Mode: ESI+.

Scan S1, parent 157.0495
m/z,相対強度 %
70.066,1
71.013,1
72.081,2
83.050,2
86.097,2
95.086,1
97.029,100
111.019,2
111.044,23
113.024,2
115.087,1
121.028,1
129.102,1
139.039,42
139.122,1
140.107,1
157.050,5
Ion C7H9O4+, likely [M+H]+ of C7H8O4; structure open. (p = 0.74). Retention time: 6.8 min.
Peak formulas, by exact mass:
  157.050 = C7H9O4+ (precursor)
  139.039 = C7H7O3+ loss of H2O
  111.044 = C6H7O2+ loss of CH2O2
  97.029 = C5H5O2+ loss of C2H4O2
Structure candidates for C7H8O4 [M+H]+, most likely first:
  4-carboxymethyl-3-methylbut-2-en-1,4-olide, CC1=CC(=O)OC1CC(=O)O, p=0.12
  3-(5-oxo-2H-furan-4-yl)propanoic acid, O=C(O)CCC1=CCOC1=O, p=0.04
  not listed, p=0.84

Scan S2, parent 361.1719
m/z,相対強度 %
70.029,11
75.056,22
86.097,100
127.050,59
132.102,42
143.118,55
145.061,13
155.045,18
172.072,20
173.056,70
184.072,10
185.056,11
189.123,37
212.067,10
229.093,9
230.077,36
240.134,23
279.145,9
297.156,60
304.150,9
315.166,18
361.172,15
Ion C14H25N4O7+, likely [M+H]+ of C14H24N4O7; structure open. Likely class: Polypeptides. (p = 0.95). Retention time: 6.9 min.
Peak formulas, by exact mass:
  361.172 = C14H25N4O7+ (precursor)
  315.166 = C13H23N4O5+ loss of CH2O2
  304.150 = C12H22N3O6+ loss of C2H3NO
  297.156 = C13H21N4O4+ loss of CH2O2 + H2O
  240.134 = C11H18N3O3+
  230.077 = C8H12N3O5+
  229.093 = C8H13N4O4+
  212.067 = C8H10N3O4+
  189.123 = C8H17N2O3+
  185.056 = C7H9N2O4+
  184.072 = C7H10N3O3+
  173.056 = C6H9N2O4+
  172.072 = C6H10N3O3+
  155.045 = C6H7N2O3+
  145.061 = C5H9N2O3+
  143.118 = C7H15N2O+
  132.102 = C6H14NO2+
  127.050 = C5H7N2O2+
  86.097 = C5H12N+
  75.056 = C2H7N2O+
  70.029 = C3H4NO+

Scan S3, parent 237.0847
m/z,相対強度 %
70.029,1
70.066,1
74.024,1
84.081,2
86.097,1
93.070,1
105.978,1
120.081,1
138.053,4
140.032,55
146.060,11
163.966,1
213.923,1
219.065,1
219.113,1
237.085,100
Ion C9H14N2NaO4+, likely [M+Na]+ of C9H14N2O4; structure open. (p = 0.98). Retention time: 6.9 min.
Peak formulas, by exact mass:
  237.085 = C9H14N2NaO4+ (precursor)
  146.060 = C9H8NO+ loss of H6NNaO3
  140.032 = C4H7NNaO3+ loss of C5H7NO
  138.053 = C5H9NNaO2+ loss of C4H5NO2
Structure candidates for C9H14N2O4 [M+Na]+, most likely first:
  NC(=O)CCC(=O)N1CCCC1C(=O)O (in silico), p=0.12
  not listed, p=0.88

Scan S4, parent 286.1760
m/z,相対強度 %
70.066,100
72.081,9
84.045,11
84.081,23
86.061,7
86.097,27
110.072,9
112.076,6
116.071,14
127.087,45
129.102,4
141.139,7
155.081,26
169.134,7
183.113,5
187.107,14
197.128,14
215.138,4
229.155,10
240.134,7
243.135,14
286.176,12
Ion C13H24N3O4+, likely [M+H]+ of C13H23N3O4; structure open. (p = 0.95). Retention time: 6.9 min.
Peak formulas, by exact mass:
  286.176 = C13H24N3O4+ (precursor)
  243.135 = C11H19N2O4+ loss of C2H5N
  240.134 = C11H18N3O3+ loss of C2H6O
  229.155 = C11H21N2O3+ loss of C2H3NO
  215.138 = C10H19N2O3+ loss of C3H5NO
  197.128 = C10H17N2O2+ loss of C3H7NO2
  187.107 = C8H15N2O3+ loss of C5H9NO
  183.113 = C9H15N2O2+
  169.134 = C9H17N2O+
  155.081 = C7H11N2O2+
  141.139 = C8H17N2+
  129.102 = C6H13N2O+
  127.087 = C6H11N2O+
  116.071 = C5H10NO2+
  112.076 = C6H10NO+
  110.072 = C5H8N3+
  86.097 = C5H12N+
  86.061 = C4H8NO+
  84.081 = C5H10N+
  84.045 = C4H6NO+
  72.081 = C4H10N+
  70.066 = C4H8N+
Structure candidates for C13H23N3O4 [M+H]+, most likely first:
  Gly-Pro-Ile, CCC(C)C(NC(=O)C1CCCN1C(=O)CN)C(=O)O, p=0.15
  Gly-Pro-Leu, CC(C)CC(NC(=O)C1CCCN1C(=O)CN)C(=O)O, p=0.10
  not listed, p=0.75

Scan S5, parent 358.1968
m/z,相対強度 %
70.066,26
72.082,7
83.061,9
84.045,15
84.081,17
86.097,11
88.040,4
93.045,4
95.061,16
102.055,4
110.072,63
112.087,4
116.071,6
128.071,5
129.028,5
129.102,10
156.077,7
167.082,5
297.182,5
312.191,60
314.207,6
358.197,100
Ion C16H28N3O6+, likely [M+H]+ of C16H27N3O6; structure open. (p = 0.83). Retention time: 6.9 min.
Peak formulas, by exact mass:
  358.197 = C16H28N3O6+ (precursor)
  314.207 = C15H28N3O4+ loss of CO2
  312.191 = C15H26N3O4+ loss of CH2O2
  297.182 = C15H25N2O4+ loss of CH3NO2
  167.082 = C8H11N2O2+
  156.077 = C6H10N3O2+
  129.102 = C6H13N2O+
  128.071 = C6H10NO2+
  116.071 = C5H10NO2+
  112.087 = C5H10N3+
  110.072 = C5H8N3+
  102.055 = C4H8NO2+
  95.061 = C5H7N2+
  93.045 = C5H5N2+
  88.040 = C3H6NO2+
  86.097 = C5H12N+
  84.081 = C5H10N+
  84.045 = C4H6NO+
  83.061 = C4H7N2+
  72.082 = C4H10N+
  70.066 = C4H8N+

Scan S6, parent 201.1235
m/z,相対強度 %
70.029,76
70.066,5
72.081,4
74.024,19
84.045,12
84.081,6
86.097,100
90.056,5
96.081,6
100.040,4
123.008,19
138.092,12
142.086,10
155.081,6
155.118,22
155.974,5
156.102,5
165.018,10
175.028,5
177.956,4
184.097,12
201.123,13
Composition C9H17N2O3+; not identified further. May be an in-source fragment. (p = 1.00). Retention time: 7.0 min.
Peak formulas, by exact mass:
  201.123 = C9H17N2O3+ (precursor)
  184.097 = C9H14NO3+ loss of NH3
  156.102 = C8H14NO2+ loss of CH3NO
  155.118 = C8H15N2O+ loss of CH2O2
  142.086 = C7H12NO2+ loss of C2H5NO
  138.092 = C8H12NO+ loss of CH5NO2
  100.040 = C4H6NO2+
  96.081 = C6H10N+
  90.056 = C3H8NO2+
  86.097 = C5H12N+
  84.081 = C5H10N+
  84.045 = C4H6NO+
  74.024 = C2H4NO2+
  70.066 = C4H8N+
  70.029 = C3H4NO+

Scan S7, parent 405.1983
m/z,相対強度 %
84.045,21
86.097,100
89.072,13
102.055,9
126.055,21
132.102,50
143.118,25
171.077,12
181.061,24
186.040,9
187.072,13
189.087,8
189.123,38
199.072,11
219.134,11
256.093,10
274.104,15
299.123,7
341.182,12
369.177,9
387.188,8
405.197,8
Ion C16H29N4O8+, likely [M+H]+ of C16H28N4O8; structure open. Likely class: Polypeptides. (p = 0.93). Retention time: 7.0 min.
Peak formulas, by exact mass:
  405.197 = C16H29N4O8+ (precursor)
  387.188 = C16H27N4O7+ loss of H2O
  369.177 = C16H25N4O6+ loss of 2 H2O
  341.182 = C15H25N4O5+ loss of CH2O2 + H2O
  299.123 = C13H19N2O6+
  274.104 = C10H16N3O6+
  256.093 = C10H14N3O5+
  219.134 = C9H19N2O4+
  199.072 = C8H11N2O4+
  189.123 = C8H17N2O3+
  189.087 = C7H13N2O4+
  187.072 = C7H11N2O4+
  186.040 = C7H8NO5+
  181.061 = C8H9N2O3+
  171.077 = C7H11N2O3+
  143.118 = C7H15N2O+
  132.102 = C6H14NO2+
  126.055 = C6H8NO2+
  102.055 = C4H8NO2+
  89.072 = C3H9N2O+
  86.097 = C5H12N+
  84.045 = C4H6NO+

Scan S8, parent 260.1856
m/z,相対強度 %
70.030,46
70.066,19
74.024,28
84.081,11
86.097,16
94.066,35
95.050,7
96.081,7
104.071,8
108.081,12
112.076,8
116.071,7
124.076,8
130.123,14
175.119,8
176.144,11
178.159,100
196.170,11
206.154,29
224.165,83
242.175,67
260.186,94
Composition C13H26NO4+; not identified further. (p = 1.00). Retention time: 7.0 min.
Peak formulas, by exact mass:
  260.186 = C13H26NO4+ (precursor)
  242.175 = C13H24NO3+ loss of H2O
  224.165 = C13H22NO2+ loss of 2 H2O
  206.154 = C13H20NO+ loss of 3 H2O
  196.170 = C12H22NO+ loss of CH2O2 + H2O
  178.159 = C12H20N+ loss of CH6O4
  176.144 = C12H18N+ loss of CH8O4
  130.123 = C7H16NO+
  124.076 = C7H10NO+
  116.071 = C5H10NO2+
  112.076 = C6H10NO+
  108.081 = C7H10N+
  104.071 = C4H10NO2+
  96.081 = C6H10N+
  95.050 = C6H7O+
  94.066 = C6H8N+
  86.097 = C5H12N+
  84.081 = C5H10N+
  74.024 = C2H4NO2+
  70.066 = C4H8N+
  70.030 = C3H4NO+

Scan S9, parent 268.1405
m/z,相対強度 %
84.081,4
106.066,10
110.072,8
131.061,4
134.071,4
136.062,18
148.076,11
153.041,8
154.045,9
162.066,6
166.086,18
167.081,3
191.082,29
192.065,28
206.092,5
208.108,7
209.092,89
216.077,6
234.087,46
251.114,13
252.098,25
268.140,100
Formula only (level 4): C11H17N5O3, [M+H]+. Retention time: 7.0 min.
Peak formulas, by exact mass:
  268.140 = C11H18N5O3+ (precursor)
  251.114 = C11H15N4O3+ loss of NH3
  209.092 = C10H13N2O3+ loss of CH5N3
  208.108 = C10H14N3O2+ loss of CH4N2O
  206.092 = C10H12N3O2+ loss of CH6N2O
  191.082 = C10H11N2O2+ loss of CH7N3O
  166.086 = C9H12NO2+
  162.066 = C8H8N3O+
  153.041 = C5H5N4O2+
  148.076 = C9H10NO+
  136.062 = C5H6N5+
  134.071 = C7H8N3+
  131.061 = C8H7N2+
  110.072 = C5H8N3+
  106.066 = C7H8N+
  84.081 = C5H10N+

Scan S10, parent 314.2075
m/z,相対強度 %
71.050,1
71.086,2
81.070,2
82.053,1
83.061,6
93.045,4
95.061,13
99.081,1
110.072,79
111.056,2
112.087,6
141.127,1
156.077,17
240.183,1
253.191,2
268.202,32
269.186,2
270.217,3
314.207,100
Level 3: related to the [M+H]+ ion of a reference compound, CCCCCC(CC)NC(Cc1cnc[nH]1)C(=O)O, with +CH2O2 (+46.0055 Da). Likely C15H27N3O4, observed as [M+H]+. Retention time: 7.1 min.
Peak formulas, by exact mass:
  314.207 = C15H28N3O4+ (precursor)
  270.217 = C14H28N3O2+ loss of CO2
  268.202 = C14H26N3O2+ loss of CH2O2
  156.077 = C6H10N3O2+
  112.087 = C5H10N3+
  110.072 = C5H8N3+
  95.061 = C5H7N2+
  93.045 = C5H5N2+
  83.061 = C4H7N2+
  71.086 = C5H11+

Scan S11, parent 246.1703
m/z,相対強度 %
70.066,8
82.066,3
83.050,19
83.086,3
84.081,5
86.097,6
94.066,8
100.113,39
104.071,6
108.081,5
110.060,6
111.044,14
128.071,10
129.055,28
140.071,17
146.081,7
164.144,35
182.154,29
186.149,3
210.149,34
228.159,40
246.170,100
Composition C12H24NO4+; not identified further. (p = 0.98). Retention time: 7.1 min.
Peak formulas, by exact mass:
  246.170 = C12H24NO4+ (precursor)
  228.159 = C12H22NO3+ loss of H2O
  210.149 = C12H20NO2+ loss of 2 H2O
  186.149 = C10H20NO2+ loss of C2H4O2
  182.154 = C11H20NO+ loss of CH2O2 + H2O
  164.144 = C11H18N+ loss of CH6O4
  146.081 = C6H12NO3+
  129.055 = C6H9O3+
  128.071 = C6H10NO2+
  111.044 = C6H7O2+
  110.060 = C6H8NO+
  108.081 = C7H10N+
  104.071 = C4H10NO2+
  100.113 = C6H14N+
  94.066 = C6H8N+
  86.097 = C5H12N+
  84.081 = C5H10N+
  83.086 = C6H11+
  83.050 = C5H7O+
  82.066 = C5H8N+
  70.066 = C4H8N+

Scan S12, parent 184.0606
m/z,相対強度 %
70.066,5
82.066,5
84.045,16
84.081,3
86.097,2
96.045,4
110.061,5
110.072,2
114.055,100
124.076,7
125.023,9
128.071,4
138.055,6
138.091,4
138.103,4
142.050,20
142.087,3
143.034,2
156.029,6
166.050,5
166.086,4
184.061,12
Composition C8H10NO4+; not identified further. Likely class: Carboxylic acids and derivatives. (p = 1.00). Retention time: 7.2 min.
Peak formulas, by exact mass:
  184.061 = C8H10NO4+ (precursor)
  166.050 = C8H8NO3+ loss of H2O
  156.029 = C6H6NO4+ loss of C2H4
  142.050 = C6H8NO3+ loss of C2H2O
  138.055 = C7H8NO2+ loss of CH2O2
  128.071 = C6H10NO2+ loss of C2O2
  125.023 = C6H5O3+ loss of C2H5NO
  114.055 = C5H8NO2+ loss of C3H2O2
  110.061 = C6H8NO+ loss of C2H2O3
  84.045 = C4H6NO+
  82.066 = C5H8N+
  70.066 = C4H8N+
Structure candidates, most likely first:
  1-(2-carboxyethyl)-5-oxopyrrolidine-2-carboxylic acid, O=C(O)CCN1C(=O)CCC1C(=O)O as [M+H-H2O]+, p=0.53
  2-(1-carboxyethylamino)pentanedioic acid, CC(NC(CCC(=O)O)C(=O)O)C(=O)O as [M+H-2H2O]+, p=0.04
  not listed, p=0.43

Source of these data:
Organism: Streptomyces pratensis
Acquired on: Q Exactive
This injection: genotype: wild type; extract: PBS; medium: SY
Project: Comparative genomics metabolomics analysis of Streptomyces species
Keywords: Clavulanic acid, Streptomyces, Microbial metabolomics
